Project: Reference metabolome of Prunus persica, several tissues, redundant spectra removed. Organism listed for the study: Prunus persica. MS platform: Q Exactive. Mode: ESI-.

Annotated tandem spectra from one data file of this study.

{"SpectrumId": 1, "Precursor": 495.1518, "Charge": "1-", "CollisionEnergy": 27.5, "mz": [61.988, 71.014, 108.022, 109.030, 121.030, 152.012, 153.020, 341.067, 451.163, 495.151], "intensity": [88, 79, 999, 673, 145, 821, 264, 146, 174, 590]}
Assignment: Ion C23H27O12-, likely [M-H]- of C23H28O12; structure open. (p = 0.97).
Assigned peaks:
m/z 71.014 C3H3O2-
m/z 108.022 C6H4O2-•
m/z 109.030 C6H5O2-
m/z 121.030 C7H5O2-
m/z 152.012 C7H4O4-•
m/z 153.020 C7H5O4-
m/z 451.163 C22H27O10- (CO2 lost)
m/z 495.151 C23H27O12- precursor

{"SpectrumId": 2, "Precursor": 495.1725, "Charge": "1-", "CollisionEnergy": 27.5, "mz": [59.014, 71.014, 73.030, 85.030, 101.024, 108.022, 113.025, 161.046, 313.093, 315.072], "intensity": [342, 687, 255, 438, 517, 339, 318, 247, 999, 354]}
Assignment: The ion is C20H31O14-. (p = 0.99).
Assigned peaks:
m/z 59.014 C2H3O2-
m/z 71.014 C3H3O2-
m/z 73.030 C3H5O2-
m/z 85.030 C4H5O2-
m/z 101.024 C4H5O3-
m/z 108.022 C6H4O2-•
m/z 113.025 C5H5O3-
m/z 161.046 C6H9O5-
m/z 313.093 C14H17O8- (C6H14O6 lost)
m/z 315.072 C13H15O9- (C7H16O5 lost)

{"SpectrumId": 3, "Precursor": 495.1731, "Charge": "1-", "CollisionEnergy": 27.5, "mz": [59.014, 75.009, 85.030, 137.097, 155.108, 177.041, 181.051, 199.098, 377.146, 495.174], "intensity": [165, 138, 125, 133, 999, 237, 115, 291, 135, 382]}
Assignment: Ion C20H31O14-, likely [M-H]- of C20H32O14; structure open. (p = 0.92).
Assigned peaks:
m/z 59.014 C2H3O2-
m/z 75.009 C2H3O3-
m/z 85.030 C4H5O2-
m/z 137.097 C9H13O-
m/z 155.108 C9H15O2-
m/z 177.041 C6H9O6-
m/z 181.051 C9H9O4-
m/z 199.098 C10H15O4-
m/z 377.146 C16H25O10- (C4H6O4 lost)
m/z 495.174 C20H31O14- precursor

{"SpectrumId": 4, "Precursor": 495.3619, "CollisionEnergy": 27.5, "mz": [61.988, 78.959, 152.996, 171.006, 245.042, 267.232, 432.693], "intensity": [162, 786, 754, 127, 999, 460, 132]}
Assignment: No annotation.

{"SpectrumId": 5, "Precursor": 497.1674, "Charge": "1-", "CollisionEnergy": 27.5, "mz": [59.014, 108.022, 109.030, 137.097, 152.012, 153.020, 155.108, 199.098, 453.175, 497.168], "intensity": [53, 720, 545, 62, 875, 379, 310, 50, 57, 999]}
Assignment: Ion C23H29O12-, likely [M-H]- of C23H30O12; structure open. (p = 0.99).
Assigned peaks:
m/z 59.014 C2H3O2-
m/z 108.022 C6H4O2-•
m/z 109.030 C6H5O2-
m/z 137.097 C9H13O-
m/z 152.012 C7H4O4-•
m/z 153.020 C7H5O4-
m/z 155.108 C9H15O2-
m/z 199.098 C10H15O4-
m/z 497.168 C23H29O12- precursor

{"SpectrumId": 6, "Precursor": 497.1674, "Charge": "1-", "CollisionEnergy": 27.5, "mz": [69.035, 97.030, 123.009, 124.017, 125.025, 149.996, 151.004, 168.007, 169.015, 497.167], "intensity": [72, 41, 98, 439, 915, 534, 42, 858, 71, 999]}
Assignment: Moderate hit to cypellocarpin A, CC(C)(O)C1CC=C(C(=O)OCC2OC(Oc3cc(C(=O)O)cc(O)c3O)C(O)C(O)C2O)CC1; C23H30O12 as [M-H]-. The formula is firmer than the structure. Compound class: Phenylpropanoids and polyketides / Tannins.
Assigned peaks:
m/z 69.035 C4H5O-
m/z 97.030 C5H5O2-
m/z 124.017 C6H4O3-•
m/z 125.025 C6H5O3-
m/z 168.007 C7H4O5-•
m/z 169.015 C7H5O5-
m/z 497.167 C23H29O12- precursor

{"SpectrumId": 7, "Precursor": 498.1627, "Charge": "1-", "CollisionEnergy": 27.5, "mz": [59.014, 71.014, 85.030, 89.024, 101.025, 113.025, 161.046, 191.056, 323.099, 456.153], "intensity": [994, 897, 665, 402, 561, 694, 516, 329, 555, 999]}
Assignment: The ion is C22H28NO12-. Likely class: Organooxygen compounds. (p = 1.00).
Assigned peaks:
m/z 59.014 C2H3O2-
m/z 71.014 C3H3O2-
m/z 85.030 C4H5O2-
m/z 89.024 C3H5O3-
m/z 101.025 C4H5O3-
m/z 113.025 C5H5O3-
m/z 161.046 C6H9O5-
m/z 191.056 C7H11O6-
m/z 323.099 C12H19O10- (C10H9NO2 lost)
m/z 456.153 C20H26NO11- (C2H2O lost)

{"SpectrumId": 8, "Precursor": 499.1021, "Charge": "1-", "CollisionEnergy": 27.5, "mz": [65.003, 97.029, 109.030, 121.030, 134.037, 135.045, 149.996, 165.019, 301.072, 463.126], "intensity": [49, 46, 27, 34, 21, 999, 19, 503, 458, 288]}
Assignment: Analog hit: Eriodictyol-7-O-glucoside | O=C1CC(c2ccc(O)c(O)c2)Oc2cc(OC3OC(CO)C(O)C(O)C3O)cc(O)c21 | [M+Cl]- | delta +14.0157 | +CH2. Ion C22H24ClO11-, neutral C22H24O11. Most simply one more CH2 (methylated form or homolog), position undetermined.
Assigned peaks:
m/z 65.003 C4HO-
m/z 97.029 C5H5O2-
m/z 109.030 C6H5O2-
m/z 121.030 C7H5O2-
m/z 135.045 C8H7O2-
m/z 165.019 C8H5O4-
m/z 301.072 C16H13O6- (C6H11ClO5 lost)
m/z 463.126 C22H23O11- (HCl lost)

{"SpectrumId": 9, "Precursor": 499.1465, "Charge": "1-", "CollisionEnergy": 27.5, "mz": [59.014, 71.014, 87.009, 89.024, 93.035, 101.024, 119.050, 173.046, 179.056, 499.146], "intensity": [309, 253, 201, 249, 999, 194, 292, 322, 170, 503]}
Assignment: Ion C22H27O13-, likely [M-H]- of C22H28O13; structure open. (p = 0.94).
Assigned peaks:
m/z 59.014 C2H3O2-
m/z 71.014 C3H3O2-
m/z 87.009 C3H3O3-
m/z 89.024 C3H5O3-
m/z 93.035 C6H5O-
m/z 101.024 C4H5O3-
m/z 119.050 C8H7O-
m/z 173.046 C7H9O5-
m/z 179.056 C6H11O6-
m/z 499.146 C22H27O13- precursor

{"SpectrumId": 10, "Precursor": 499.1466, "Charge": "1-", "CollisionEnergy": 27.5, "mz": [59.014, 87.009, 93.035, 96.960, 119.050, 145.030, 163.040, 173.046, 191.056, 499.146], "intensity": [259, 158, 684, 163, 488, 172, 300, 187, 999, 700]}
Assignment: Ion C22H27O13-, likely [M-H]- of C22H28O13; structure open. (p = 0.97).
Assigned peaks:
m/z 59.014 C2H3O2-
m/z 87.009 C3H3O3-
m/z 93.035 C6H5O-
m/z 119.050 C8H7O-
m/z 145.030 C9H5O2-
m/z 163.040 C9H7O3-
m/z 173.046 C7H9O5-
m/z 191.056 C7H11O6-
m/z 499.146 C22H27O13- precursor

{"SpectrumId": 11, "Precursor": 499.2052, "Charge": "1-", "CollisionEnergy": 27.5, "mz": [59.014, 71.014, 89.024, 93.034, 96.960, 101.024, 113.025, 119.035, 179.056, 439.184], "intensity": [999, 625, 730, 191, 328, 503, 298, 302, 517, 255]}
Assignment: Formula C19H34O12 ([M+HCOO]-), rings plus double bonds: 3. No structure assigned.
Assigned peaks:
m/z 59.014 C2H3O2-
m/z 71.014 C3H3O2-
m/z 89.024 C3H5O3-
m/z 93.034 C6H5O-
m/z 101.024 C4H5O3-
m/z 113.025 C5H5O3-
m/z 119.035 C4H7O4-
m/z 179.056 C6H11O6-
m/z 439.184 C18H31O12- (C2H4O2 lost)

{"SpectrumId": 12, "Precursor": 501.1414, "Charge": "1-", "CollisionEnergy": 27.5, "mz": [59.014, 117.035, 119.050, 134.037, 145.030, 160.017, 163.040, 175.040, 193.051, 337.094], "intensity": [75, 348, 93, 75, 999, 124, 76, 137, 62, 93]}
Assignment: Ion C25H25O11-, likely [M-H]- of C25H26O11; structure open. Likely class: Cinnamic acids and derivatives. (p = 1.00).
Assigned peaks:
m/z 59.014 C2H3O2-
m/z 117.035 C8H5O-
m/z 119.050 C8H7O-
m/z 145.030 C9H5O2-
m/z 163.040 C9H7O3-
m/z 175.040 C10H7O3-
m/z 193.051 C10H9O4-
m/z 337.094 C16H17O8- (C9H8O3 lost)

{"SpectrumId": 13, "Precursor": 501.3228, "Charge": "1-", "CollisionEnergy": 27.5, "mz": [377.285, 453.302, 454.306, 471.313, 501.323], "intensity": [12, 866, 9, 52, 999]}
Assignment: The ion is C30H45O6-. (p = 1.00).
Assigned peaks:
m/z 453.302 C29H41O4- (CH4O2 lost)
m/z 471.313 C29H43O5- (CH2O lost)
m/z 501.323 C30H45O6- precursor

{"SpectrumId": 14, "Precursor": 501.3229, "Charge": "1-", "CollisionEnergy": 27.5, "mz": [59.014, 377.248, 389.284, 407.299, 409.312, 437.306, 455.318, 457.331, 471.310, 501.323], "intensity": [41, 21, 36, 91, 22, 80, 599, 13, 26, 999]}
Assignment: The ion is C30H45O6-. (p = 0.99).
Assigned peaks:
m/z 59.014 C2H3O2-
m/z 389.284 C28H37O- (C2H8O5 lost)
m/z 437.306 C29H41O3- (CH2O2 + H2O lost)
m/z 455.318 C29H43O4- (CH2O2 lost)
m/z 501.323 C30H45O6- precursor

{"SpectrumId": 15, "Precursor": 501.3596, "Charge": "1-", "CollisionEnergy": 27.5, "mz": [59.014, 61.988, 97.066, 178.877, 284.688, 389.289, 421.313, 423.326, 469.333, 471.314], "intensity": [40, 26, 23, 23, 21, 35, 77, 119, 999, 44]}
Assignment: Ion C31H49O5-, likely [M-H]- of C31H50O5; structure open. Likely class: Prenol lipids. (p = 0.97).
Assigned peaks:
m/z 59.014 C2H3O2-
m/z 421.313 C29H41O2- (C2H8O3 lost)
m/z 423.326 C29H43O2- (C2H6O3 lost)
m/z 469.333 C30H45O4- (CH4O lost)
m/z 471.314 C29H43O5- (C2H6 lost)

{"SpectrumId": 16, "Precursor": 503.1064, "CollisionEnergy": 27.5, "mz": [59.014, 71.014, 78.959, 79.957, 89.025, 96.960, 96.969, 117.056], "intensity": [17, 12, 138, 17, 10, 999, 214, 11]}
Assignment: Unknown.

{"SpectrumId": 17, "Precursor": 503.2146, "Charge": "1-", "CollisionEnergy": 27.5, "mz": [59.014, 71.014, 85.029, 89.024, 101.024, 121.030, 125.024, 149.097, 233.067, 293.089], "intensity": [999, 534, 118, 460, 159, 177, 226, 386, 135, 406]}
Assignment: Ion C23H35O12-, likely [M+CH3COO]- of C21H32O10; structure open. (p = 0.93).
Structure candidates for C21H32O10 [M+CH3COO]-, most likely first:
0.09 Cc1ccc(C(C)C)c(OC2OC(COC3OCC(O)C(O)C3O)C(O)C(O)C2O)c1 (in silico)
0.05 Cc1ccc(C(C)C)c(OC2OC(COC3OCC(O)(CO)C3O)C(O)C(O)C2O)c1
0.86 something else
Assigned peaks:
m/z 59.014 C2H3O2-
m/z 71.014 C3H3O2-
m/z 85.029 C4H5O2-
m/z 89.024 C3H5O3-
m/z 101.024 C4H5O3-
m/z 121.030 C7H5O2-
m/z 125.024 C6H5O3-
m/z 149.097 C10H13O-
m/z 233.067 C9H13O7-
m/z 293.089 C11H17O9-

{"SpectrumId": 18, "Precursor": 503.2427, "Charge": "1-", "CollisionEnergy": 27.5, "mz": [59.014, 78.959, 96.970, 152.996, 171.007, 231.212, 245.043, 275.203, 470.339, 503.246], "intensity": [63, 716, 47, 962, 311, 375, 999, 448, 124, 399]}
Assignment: Lipid: LPG 18:4 (C24H41O9P, [M-H]-).
Assigned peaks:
m/z 59.014 C2H3O2-
m/z 78.959 O3P-
m/z 96.970 H2O4P-
m/z 152.996 C3H6O5P-
m/z 171.007 C3H8O6P-
m/z 231.212 C17H27-
m/z 245.043 C6H14O8P-
m/z 275.203 C18H27O2-
m/z 503.246 C24H40O9P- precursor

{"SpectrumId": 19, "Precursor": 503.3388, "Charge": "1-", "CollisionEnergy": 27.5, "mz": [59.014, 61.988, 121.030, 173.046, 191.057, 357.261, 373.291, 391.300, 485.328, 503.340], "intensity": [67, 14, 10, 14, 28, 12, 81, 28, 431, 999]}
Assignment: The ion is C30H47O6-. Likely class: Prenol lipids. (p = 1.00).
Assigned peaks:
m/z 59.014 C2H3O2-
m/z 191.057 C7H11O6-
m/z 373.291 C28H37- (C2H10O6 lost)
m/z 391.300 C28H39O- (C2H8O5 lost)
m/z 485.328 C30H45O5- (H2O lost)
m/z 503.340 C30H47O6- precursor

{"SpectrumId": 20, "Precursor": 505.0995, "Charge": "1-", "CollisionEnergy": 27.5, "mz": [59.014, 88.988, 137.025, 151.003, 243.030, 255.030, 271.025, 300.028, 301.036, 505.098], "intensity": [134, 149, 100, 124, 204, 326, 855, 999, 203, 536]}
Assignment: C23H22O13, [M-H]-: Quercetin-3-O-glucosyl-6''-acetate or an isomer (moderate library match). O(CC1OC(Oc2c(-c3ccc(O)c(O)c3)oc3cc(O)cc(O)c3c2=O)C(O)C(O)C1O)C(C)=O. Compound class: Phenylpropanoids and polyketides / Flavonoids.
Assigned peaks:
m/z 243.030 C13H7O5-
m/z 300.028 C15H8O7-•
m/z 301.036 C15H9O7-
m/z 505.098 C23H21O13- precursor

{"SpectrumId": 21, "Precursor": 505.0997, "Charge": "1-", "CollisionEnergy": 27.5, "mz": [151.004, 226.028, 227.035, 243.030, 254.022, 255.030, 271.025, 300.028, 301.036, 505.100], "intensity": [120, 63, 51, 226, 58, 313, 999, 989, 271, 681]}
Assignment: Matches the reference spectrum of Quercetin-3-O-glucosyl-6''-acetate. Formula C23H22O13, ion [M-H]-, structure CC(=O)OCC1OC(Oc2c(-c3ccc(O)c(O)c3)oc3cc(O)cc(O)c3c2=O)C(O)C(O)C1O. No standard was run, so an isomer is possible. Belongs to Flavonoids.
Assigned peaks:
m/z 227.035 C13H7O4-
m/z 243.030 C13H7O5-
m/z 300.028 C15H8O7-•
m/z 301.036 C15H9O7-
m/z 505.100 C23H21O13- precursor

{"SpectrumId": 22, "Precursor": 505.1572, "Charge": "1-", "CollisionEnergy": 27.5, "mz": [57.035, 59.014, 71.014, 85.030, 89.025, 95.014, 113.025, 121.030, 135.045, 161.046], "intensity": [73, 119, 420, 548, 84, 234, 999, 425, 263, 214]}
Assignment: Ion C21H29O14-, likely [M-H]- of C21H30O14; structure open. (p = 0.93).
Assigned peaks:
m/z 57.035 C3H5O-
m/z 59.014 C2H3O2-
m/z 71.014 C3H3O2-
m/z 85.030 C4H5O2-
m/z 89.025 C3H5O3-
m/z 95.014 C5H3O2-
m/z 113.025 C5H5O3-
m/z 121.030 C7H5O2-
m/z 135.045 C8H7O2-
m/z 161.046 C6H9O5-

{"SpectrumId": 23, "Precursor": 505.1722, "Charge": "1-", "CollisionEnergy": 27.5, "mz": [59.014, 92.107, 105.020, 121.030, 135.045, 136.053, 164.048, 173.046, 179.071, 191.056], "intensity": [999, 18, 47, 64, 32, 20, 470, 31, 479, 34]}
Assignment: Ion formula probably C25H29O11-. (p = 0.65).
Assigned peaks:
m/z 59.014 C2H3O2-
m/z 105.020 C3H5O4-
m/z 121.030 C7H5O2-
m/z 164.048 C9H8O3-•
m/z 179.071 C10H11O3-

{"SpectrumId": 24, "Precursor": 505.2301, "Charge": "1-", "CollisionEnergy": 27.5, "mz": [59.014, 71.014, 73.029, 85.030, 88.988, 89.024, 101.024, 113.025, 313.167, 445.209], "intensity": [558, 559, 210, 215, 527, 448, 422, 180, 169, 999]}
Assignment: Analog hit: a known compound | CC1(C)C2CC=C(COC3OC(COC4OCC(O)(CO)C4O)C(O)C(O)C3O)C1C2 | [M+HCOO]- | delta +14.0157 | +CH2. Likely C22H36O10, observed as [M+HCOO]-. Probably one more CH2 (methylated form or homolog); the site is not known. Treat the relationship as a lead only.
Assigned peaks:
m/z 59.014 C2H3O2-
m/z 71.014 C3H3O2-
m/z 73.029 C3H5O2-
m/z 85.030 C4H5O2-
m/z 89.024 C3H5O3-
m/z 101.024 C4H5O3-
m/z 113.025 C5H5O3-
m/z 313.167 C16H25O6- (C7H12O6 lost)
m/z 445.209 C21H33O10- (C2H4O2 lost)

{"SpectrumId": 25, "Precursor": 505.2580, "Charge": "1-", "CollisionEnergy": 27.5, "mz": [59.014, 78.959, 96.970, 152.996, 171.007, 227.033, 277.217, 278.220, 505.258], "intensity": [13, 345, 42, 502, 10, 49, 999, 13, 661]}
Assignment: Fragments are those of a lysophosphatidylglycerol. Mass fits LPG 18:3, C24H43O9P, as [M-H]-.
Assigned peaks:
m/z 78.959 O3P-
m/z 96.970 H2O4P-
m/z 152.996 C3H6O5P-
m/z 227.033 C6H12O7P-
m/z 277.217 C18H29O2-
m/z 505.258 C24H42O9P- precursor

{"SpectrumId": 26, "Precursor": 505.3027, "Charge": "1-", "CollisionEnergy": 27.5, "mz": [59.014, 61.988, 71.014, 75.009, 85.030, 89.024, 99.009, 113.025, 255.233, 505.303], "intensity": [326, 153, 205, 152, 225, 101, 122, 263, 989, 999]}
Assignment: The ion is C25H45O10-. Likely class: Fatty Acyls. (p = 0.99).
Assigned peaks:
m/z 59.014 C2H3O2-
m/z 71.014 C3H3O2-
m/z 75.009 C2H3O3-
m/z 85.030 C4H5O2-
m/z 89.024 C3H5O3-
m/z 99.009 C4H3O3-
m/z 113.025 C5H5O3-
m/z 255.233 C16H31O2-
m/z 505.303 C25H45O10- precursor

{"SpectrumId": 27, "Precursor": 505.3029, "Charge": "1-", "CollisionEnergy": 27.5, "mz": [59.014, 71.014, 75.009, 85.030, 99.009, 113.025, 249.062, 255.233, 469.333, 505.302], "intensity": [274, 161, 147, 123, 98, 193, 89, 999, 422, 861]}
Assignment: Ion C25H45O10-, likely [M-H]- of C25H46O10; structure open. Likely class: Fatty Acyls. (p = 0.96).
Structure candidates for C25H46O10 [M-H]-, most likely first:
0.09 CCCCCCCCCCCCCCCC(=O)OCC(O)COC1OC(C(=O)O)C(O)C(O)C1O (in silico)
0.05 CCCCCCCCCCCCCCCC(=O)OCC(CO)OC1OC(C(=O)O)C(O)C(O)C1O (in silico)
0.86 something else
Assigned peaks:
m/z 59.014 C2H3O2-
m/z 71.014 C3H3O2-
m/z 75.009 C2H3O3-
m/z 85.030 C4H5O2-
m/z 99.009 C4H3O3-
m/z 113.025 C5H5O3-
m/z 249.062 C9H13O8-
m/z 255.233 C16H31O2-
m/z 505.302 C25H45O10- precursor

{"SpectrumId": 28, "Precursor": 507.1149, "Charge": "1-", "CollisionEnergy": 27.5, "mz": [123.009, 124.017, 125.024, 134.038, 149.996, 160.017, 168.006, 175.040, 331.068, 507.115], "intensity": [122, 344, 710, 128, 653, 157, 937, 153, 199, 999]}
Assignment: Ion C23H23O13-, likely [M-H]- of C23H24O13; structure open. (p = 0.99).
Assigned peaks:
m/z 124.017 C6H4O3-•
m/z 125.024 C6H5O3-
m/z 134.038 C8H6O2-•
m/z 168.006 C7H4O5-•
m/z 175.040 C10H7O3-
m/z 331.068 C13H15O10- (C10H8O3 lost)
m/z 507.115 C23H23O13- precursor

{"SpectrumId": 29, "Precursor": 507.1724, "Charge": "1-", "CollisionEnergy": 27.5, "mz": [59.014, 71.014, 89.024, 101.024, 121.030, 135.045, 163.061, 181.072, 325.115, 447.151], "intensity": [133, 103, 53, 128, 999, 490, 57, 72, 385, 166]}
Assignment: Ion formula probably C21H31O14-. (p = 0.81).
Assigned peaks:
m/z 59.014 C2H3O2-
m/z 71.014 C3H3O2-
m/z 89.024 C3H5O3-
m/z 101.024 C4H5O3-
m/z 121.030 C7H5O2-
m/z 135.045 C8H7O2-
m/z 163.061 C6H11O5-
m/z 181.072 C6H13O6-
m/z 325.115 C12H21O10- (C9H10O4 lost)
m/z 447.151 C19H27O12- (C2H4O2 lost)

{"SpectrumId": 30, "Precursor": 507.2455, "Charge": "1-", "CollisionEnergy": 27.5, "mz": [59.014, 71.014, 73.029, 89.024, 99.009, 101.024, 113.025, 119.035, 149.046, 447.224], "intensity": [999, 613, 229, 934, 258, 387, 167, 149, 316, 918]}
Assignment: Ion C23H39O12-, likely [M+CH3COO]- of C21H36O10; structure open. Likely class: Prenol lipids. (p = 0.96).
Assigned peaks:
m/z 59.014 C2H3O2-
m/z 71.014 C3H3O2-
m/z 73.029 C3H5O2-
m/z 89.024 C3H5O3-
m/z 99.009 C4H3O3-
m/z 101.024 C4H5O3-
m/z 113.025 C5H5O3-
m/z 119.035 C4H7O4-
m/z 149.046 C5H9O5-
m/z 447.224 C21H35O10- (C2H4O2 lost)

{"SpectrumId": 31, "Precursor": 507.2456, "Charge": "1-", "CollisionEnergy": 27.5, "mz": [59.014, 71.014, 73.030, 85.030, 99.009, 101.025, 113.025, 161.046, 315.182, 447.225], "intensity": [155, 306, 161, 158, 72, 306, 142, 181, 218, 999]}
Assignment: Ion C23H39O12-, likely [M+CH3COO]- of C21H36O10; structure open. Likely class: Prenol lipids. (p = 0.94).
Assigned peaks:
m/z 59.014 C2H3O2-
m/z 71.014 C3H3O2-
m/z 73.030 C3H5O2-
m/z 85.030 C4H5O2-
m/z 99.009 C4H3O3-
m/z 101.025 C4H5O3-
m/z 113.025 C5H5O3-
m/z 161.046 C6H9O5-
m/z 315.182 C16H27O6- (C7H12O6 lost)
m/z 447.225 C21H35O10- (C2H4O2 lost)

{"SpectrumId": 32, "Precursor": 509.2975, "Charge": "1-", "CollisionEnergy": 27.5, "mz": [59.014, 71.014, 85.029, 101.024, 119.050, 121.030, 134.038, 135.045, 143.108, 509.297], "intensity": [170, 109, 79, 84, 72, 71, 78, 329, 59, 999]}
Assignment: Ion C24H45O11-, likely [M-H]- of C24H46O11; structure open. (p = 0.93).
Assigned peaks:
m/z 59.014 C2H3O2-
m/z 71.014 C3H3O2-
m/z 85.029 C4H5O2-
m/z 101.024 C4H5O3-
m/z 119.050 C8H7O-
m/z 121.030 C7H5O2-
m/z 134.038 C8H6O2-•
m/z 135.045 C8H7O2-
m/z 143.108 C8H15O2-
m/z 509.297 C24H45O11- precursor

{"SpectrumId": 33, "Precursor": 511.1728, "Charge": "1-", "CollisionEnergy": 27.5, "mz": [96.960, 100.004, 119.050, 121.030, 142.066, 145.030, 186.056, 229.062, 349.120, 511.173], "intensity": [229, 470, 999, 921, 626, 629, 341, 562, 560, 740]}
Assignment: Ion C26H27N2O9-, likely [M-H]- of C26H28N2O9; structure open. (p = 0.97).
Structure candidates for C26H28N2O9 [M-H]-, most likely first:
0.12 O=C(C=Cc1ccc(OC2OC(CO)C(O)C(O)C2O)cc1)NC(Cc1c[nH]c2ccccc12)C(=O)O (in silico)
0.88 something else
Assigned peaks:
m/z 100.004 C3H2NO3-
m/z 119.050 C8H7O-
m/z 121.030 C7H5O2-
m/z 142.066 C10H8N-
m/z 145.030 C9H5O2-
m/z 186.056 C11H8NO2-
m/z 229.062 C12H9N2O3-
m/z 349.120 C20H17N2O4- (C6H10O5 lost)
m/z 511.173 C26H27N2O9- precursor

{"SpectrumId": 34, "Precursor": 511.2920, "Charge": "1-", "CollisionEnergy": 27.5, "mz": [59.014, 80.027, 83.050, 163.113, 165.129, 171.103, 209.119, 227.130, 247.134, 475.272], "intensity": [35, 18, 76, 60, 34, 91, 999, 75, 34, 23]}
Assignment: Ion C27H43O9-, likely [M-H]- of C27H44O9; structure open. Likely class: Fatty Acyls. (p = 0.93).
Assigned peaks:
m/z 83.050 C5H7O-
m/z 163.113 C11H15O-
m/z 171.103 C9H15O3-
m/z 209.119 C12H17O3-
m/z 227.130 C12H19O4-

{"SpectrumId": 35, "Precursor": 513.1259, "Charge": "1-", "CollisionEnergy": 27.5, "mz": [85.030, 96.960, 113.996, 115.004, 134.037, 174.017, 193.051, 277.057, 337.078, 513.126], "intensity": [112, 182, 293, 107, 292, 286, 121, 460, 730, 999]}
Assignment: Ion C22H25O14-, likely [M-H]- of C22H26O14; structure open. (p = 0.99).
Assigned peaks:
m/z 85.030 C4H5O2-
m/z 113.996 C4H2O4-•
m/z 115.004 C4H3O4-
m/z 134.037 C8H6O2-•
m/z 174.017 C6H6O6-•
m/z 193.051 C10H9O4-
m/z 277.057 C10H13O9-
m/z 337.078 C12H17O11- (C10H8O3 lost)
m/z 513.126 C22H25O14- precursor

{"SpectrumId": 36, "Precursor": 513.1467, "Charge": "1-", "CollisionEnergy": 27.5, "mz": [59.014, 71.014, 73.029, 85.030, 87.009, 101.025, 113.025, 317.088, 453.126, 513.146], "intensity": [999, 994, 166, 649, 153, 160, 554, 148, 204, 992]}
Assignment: The ion is C19H29O16-. Likely class: Organooxygen compounds. (p = 0.96).
Assigned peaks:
m/z 59.014 C2H3O2-
m/z 71.014 C3H3O2-
m/z 73.029 C3H5O2-
m/z 85.030 C4H5O2-
m/z 87.009 C3H3O3-
m/z 101.025 C4H5O3-
m/z 113.025 C5H5O3-
m/z 317.088 C13H17O9- (C6H12O7 lost)
m/z 453.126 C17H25O14- (C2H4O2 lost)
m/z 513.146 C19H29O16- precursor

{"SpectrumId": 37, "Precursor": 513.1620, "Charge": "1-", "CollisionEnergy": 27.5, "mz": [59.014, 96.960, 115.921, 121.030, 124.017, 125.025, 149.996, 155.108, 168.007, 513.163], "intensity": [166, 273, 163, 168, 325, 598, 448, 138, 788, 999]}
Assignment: Ion C23H29O13-, likely [M-H]- of C23H30O13; structure open. (p = 0.96).
Assigned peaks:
m/z 59.014 C2H3O2-
m/z 121.030 C7H5O2-
m/z 124.017 C6H4O3-•
m/z 125.025 C6H5O3-
m/z 155.108 C9H15O2-
m/z 168.007 C7H4O5-•
m/z 513.163 C23H29O13- precursor

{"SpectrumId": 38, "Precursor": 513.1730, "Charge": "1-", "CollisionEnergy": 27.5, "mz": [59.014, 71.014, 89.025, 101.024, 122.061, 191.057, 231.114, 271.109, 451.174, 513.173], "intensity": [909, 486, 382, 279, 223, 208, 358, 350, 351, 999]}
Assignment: Ion C22H29N2O12-, likely [M-H]- of C22H30N2O12; structure open. (p = 0.90).
Assigned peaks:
m/z 59.014 C2H3O2-
m/z 71.014 C3H3O2-
m/z 89.025 C3H5O3-
m/z 101.024 C4H5O3-
m/z 122.061 C7H8NO-
m/z 191.057 C7H11O6-
m/z 231.114 C13H15N2O2-
m/z 271.109 C15H15N2O3-
m/z 451.174 C21H27N2O9- (CH2O3 lost)
m/z 513.173 C22H29N2O12- precursor
